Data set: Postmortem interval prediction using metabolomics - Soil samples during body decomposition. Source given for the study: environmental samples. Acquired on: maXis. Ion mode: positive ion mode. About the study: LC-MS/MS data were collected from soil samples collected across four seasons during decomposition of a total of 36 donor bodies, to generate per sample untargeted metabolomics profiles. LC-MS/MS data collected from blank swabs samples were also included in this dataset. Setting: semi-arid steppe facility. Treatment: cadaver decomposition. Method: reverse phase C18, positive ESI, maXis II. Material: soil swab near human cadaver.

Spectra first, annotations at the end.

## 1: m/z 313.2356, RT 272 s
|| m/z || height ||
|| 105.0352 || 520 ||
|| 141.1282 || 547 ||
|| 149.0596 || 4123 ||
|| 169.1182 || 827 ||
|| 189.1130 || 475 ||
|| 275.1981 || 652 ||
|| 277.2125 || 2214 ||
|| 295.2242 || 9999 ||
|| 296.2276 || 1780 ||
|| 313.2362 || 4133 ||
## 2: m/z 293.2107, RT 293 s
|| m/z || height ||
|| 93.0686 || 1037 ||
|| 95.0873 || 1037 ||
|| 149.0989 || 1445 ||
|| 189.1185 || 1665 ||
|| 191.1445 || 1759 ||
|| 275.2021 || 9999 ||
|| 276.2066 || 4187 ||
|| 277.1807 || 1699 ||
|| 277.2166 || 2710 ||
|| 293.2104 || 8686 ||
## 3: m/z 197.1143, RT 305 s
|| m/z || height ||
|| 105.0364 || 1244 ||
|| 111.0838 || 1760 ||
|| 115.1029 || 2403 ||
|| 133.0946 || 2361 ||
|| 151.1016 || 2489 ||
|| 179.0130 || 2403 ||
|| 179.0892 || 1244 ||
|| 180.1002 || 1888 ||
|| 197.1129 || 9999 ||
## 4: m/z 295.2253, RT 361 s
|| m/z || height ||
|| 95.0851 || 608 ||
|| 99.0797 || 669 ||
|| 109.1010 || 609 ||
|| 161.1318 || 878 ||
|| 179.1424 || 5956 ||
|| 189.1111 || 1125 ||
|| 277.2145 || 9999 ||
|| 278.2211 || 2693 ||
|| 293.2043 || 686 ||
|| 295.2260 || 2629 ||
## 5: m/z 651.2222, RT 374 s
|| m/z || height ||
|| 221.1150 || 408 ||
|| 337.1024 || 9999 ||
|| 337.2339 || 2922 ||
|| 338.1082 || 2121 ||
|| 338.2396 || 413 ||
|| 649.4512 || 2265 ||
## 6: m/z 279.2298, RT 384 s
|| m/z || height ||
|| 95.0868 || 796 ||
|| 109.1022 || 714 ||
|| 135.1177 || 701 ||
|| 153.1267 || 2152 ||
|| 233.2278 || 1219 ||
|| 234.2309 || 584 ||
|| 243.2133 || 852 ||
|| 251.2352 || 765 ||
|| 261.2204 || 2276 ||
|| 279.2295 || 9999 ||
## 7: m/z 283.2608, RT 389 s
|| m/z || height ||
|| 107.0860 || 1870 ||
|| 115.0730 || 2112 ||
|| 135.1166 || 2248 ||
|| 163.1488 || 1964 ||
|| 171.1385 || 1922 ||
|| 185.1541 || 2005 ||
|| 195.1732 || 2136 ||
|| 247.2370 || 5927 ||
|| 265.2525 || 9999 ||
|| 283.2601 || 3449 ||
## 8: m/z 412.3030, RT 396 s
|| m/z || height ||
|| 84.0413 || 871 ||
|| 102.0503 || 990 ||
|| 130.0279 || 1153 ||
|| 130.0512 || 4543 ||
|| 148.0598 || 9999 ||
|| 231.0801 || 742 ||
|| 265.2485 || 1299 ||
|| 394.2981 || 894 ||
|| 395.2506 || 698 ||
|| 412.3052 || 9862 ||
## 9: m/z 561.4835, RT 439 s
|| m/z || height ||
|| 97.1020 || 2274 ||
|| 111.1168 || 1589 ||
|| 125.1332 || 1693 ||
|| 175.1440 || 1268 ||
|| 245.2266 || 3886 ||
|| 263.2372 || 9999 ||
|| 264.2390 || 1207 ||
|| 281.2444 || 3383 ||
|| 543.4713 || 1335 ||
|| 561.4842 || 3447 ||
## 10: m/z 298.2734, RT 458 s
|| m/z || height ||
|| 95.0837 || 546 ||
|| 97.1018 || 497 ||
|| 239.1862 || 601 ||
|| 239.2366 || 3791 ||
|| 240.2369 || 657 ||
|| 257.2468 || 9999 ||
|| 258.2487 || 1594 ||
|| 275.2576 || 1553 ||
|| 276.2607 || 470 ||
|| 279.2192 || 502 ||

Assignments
1 (313.2356): The ion is C18H33O4+.
2 (293.2107): Fragment formulas: 277.1807 C17H25O3+, 275.2021 C18H27O2+, 191.1445 C13H19O+, 95.0873 C7H11+, 93.0686 C7H9+. The ion is C18H29O3+.
3 (197.1143): Unknown.
4 (295.2253): [M+H]+ of C18H30O3. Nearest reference: FA 18:3;O; the fit is partial. Only the carbons, unsaturation and extra oxygens of the chain are known. Class: fatty acid.
5 (651.2222): The ion is C36H36NaO10+.
6 (279.2298): Assigned ions: 261.2204 C18H29O+, 153.1267 C10H17O+. The ion is C18H31O2+.
7 (283.2608): The ion is C18H35O2+.
8 (412.3030): Assigned ions: 394.2981 C23H40NO4+, 148.0598 C5H10NO4+, 130.0512 C5H8NO3+. Ion C23H42NO5+, likely [M+H]+ of C23H41NO5; structure open. Likely class: Carboxylic acids and derivatives.
9 (561.4835): The ion is C36H65O4+. Likely class: Fatty Acyls.
10 (298.2734): The ion is C18H36NO2+.
